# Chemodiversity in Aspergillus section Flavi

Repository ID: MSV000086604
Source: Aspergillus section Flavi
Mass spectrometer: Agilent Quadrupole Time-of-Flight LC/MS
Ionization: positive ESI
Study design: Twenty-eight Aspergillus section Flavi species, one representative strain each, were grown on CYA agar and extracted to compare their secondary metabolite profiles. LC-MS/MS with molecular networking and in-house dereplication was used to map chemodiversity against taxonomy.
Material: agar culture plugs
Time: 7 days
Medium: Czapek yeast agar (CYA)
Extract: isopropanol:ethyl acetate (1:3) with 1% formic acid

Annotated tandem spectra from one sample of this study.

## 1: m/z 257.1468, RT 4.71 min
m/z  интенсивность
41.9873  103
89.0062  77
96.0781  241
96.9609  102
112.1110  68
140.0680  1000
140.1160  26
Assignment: Composition C10H22N2NaO4+; not identified further. (p = 0.99)

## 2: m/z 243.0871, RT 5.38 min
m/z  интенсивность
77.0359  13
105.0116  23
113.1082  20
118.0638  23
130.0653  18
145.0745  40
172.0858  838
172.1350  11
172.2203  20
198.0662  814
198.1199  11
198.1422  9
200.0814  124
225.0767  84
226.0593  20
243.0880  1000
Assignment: [M+H]+ of lumichrome (C12H10N4O2); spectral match. Cc1cc2nc3[nH]c(=O)[nH]c(=O)c3nc2cc1C Isomers are not excluded. Belongs to Organoheterocyclic compounds / Pteridines and derivatives.

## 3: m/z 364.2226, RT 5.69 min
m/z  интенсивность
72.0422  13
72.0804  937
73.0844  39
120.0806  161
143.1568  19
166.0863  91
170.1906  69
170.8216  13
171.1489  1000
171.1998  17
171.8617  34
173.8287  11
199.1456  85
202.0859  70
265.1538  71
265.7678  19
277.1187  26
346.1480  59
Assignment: Fragments: 265.1538 C14H21N2O3+, 202.0859 C12H12NO2+, 171.1489 C9H19N2O+, 166.0863 C9H12NO2+, 120.0806 C8H10N+, 72.0804 C4H10N+. Likely formula C19H29N3O4 ([M+H]+, ion C19H30N3O4+). Likely class: Polypeptides. (p = 0.97).
Structure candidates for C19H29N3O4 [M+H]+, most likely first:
  Val-Val-Phe, CC(C)C(N)C(=O)NC(C(=O)NC(Cc1ccccc1)C(=O)O)C(C)C, p=0.58
  something else, p=0.42

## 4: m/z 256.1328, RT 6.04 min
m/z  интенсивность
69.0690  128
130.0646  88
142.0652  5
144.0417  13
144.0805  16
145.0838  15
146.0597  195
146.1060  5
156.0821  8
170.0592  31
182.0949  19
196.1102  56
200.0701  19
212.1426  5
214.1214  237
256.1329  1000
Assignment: Assigned ions: 214.1214 C14H16NO+, 146.0597 C9H8NO+, 130.0646 C9H8N+, 69.0690 C5H9+. Composition C16H18NO2+; not identified further. Likely class: Indoles and derivatives. (p = 0.99)

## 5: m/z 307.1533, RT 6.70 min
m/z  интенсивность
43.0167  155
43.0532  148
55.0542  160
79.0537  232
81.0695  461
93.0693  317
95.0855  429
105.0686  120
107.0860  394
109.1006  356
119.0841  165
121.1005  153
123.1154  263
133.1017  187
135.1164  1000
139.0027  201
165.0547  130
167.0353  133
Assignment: Main product ions: 135.1164 C10H15+, 81.0695 C6H9+. Composition C17H23O5+; not identified further. (p = 0.99)

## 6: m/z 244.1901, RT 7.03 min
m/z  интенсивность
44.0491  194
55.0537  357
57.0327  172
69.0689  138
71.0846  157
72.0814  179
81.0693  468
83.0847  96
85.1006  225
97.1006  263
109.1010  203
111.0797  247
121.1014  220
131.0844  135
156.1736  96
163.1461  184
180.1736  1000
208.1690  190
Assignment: Composition C13H26NO3+; not identified further. (p = 0.99)

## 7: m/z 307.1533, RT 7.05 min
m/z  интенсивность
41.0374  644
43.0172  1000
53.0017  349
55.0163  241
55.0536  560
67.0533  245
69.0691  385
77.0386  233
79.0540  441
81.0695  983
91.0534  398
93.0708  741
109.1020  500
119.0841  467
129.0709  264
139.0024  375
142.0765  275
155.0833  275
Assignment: Peaks explained: 91.0534 C7H7+, 81.0695 C6H9+, 79.0540 C6H7+, 69.0691 C5H9+, 55.0536 C4H7+, 43.0172 C2H3O+. Composition C17H23O5+; not identified further. (p = 0.99)

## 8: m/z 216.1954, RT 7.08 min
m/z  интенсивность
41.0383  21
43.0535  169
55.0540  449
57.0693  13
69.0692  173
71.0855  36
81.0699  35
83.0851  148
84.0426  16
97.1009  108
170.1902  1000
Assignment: Likely formula C12H25NO2 ([M+H]+, ion C12H26NO2+). Likely class: Carboxylic acids and derivatives. (p = 0.98).
Structure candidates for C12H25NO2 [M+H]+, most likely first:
  2-aminododecanoic acid, CCCCCCCCCCC(N)C(=O)O, p=0.46
  CC(C)CCCCCCCC(N)C(=O)O (in silico), p=0.08
  something else, p=0.46

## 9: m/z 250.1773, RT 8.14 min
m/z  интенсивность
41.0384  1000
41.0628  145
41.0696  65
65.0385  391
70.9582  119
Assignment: Likely formula C13H25NO2 ([M+Na]+, ion C13H25NNaO2+). This ion alone may not settle the call. (p = 0.91)

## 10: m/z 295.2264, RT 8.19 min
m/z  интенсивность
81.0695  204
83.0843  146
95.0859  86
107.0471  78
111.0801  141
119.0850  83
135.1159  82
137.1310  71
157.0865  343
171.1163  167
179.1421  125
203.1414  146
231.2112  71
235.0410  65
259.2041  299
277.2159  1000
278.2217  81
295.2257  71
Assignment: Assigned ions: 277.2159 C18H29O2+, 259.2041 C18H27O+, 157.0865 C8H13O3+, 81.0695 C6H9+. Composition C18H31O3+; not identified further. (p = 1.00)

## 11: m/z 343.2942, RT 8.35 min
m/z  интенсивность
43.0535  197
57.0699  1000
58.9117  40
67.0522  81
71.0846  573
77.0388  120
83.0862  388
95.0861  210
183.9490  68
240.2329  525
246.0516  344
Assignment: Main product ions: 83.0862 C6H11+, 71.0846 C5H11+, 57.0699 C4H9+. Composition C19H39N2O3+; not identified further. Likely class: Carboxylic acids and derivatives. (p = 1.00)

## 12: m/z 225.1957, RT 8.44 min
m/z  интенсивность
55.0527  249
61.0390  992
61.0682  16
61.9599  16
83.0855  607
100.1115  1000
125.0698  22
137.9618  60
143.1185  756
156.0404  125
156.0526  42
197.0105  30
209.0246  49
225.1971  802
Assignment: Peaks explained: 100.1115 C6H14N+, 83.0855 C6H11+. Putatively Dicyclohexylurea (C13H24N2O, [M+H]+): O=C(NC1CCCCC1)NC1CCCCC1 Isomers are not excluded. (Organic carbonic acids and derivatives)
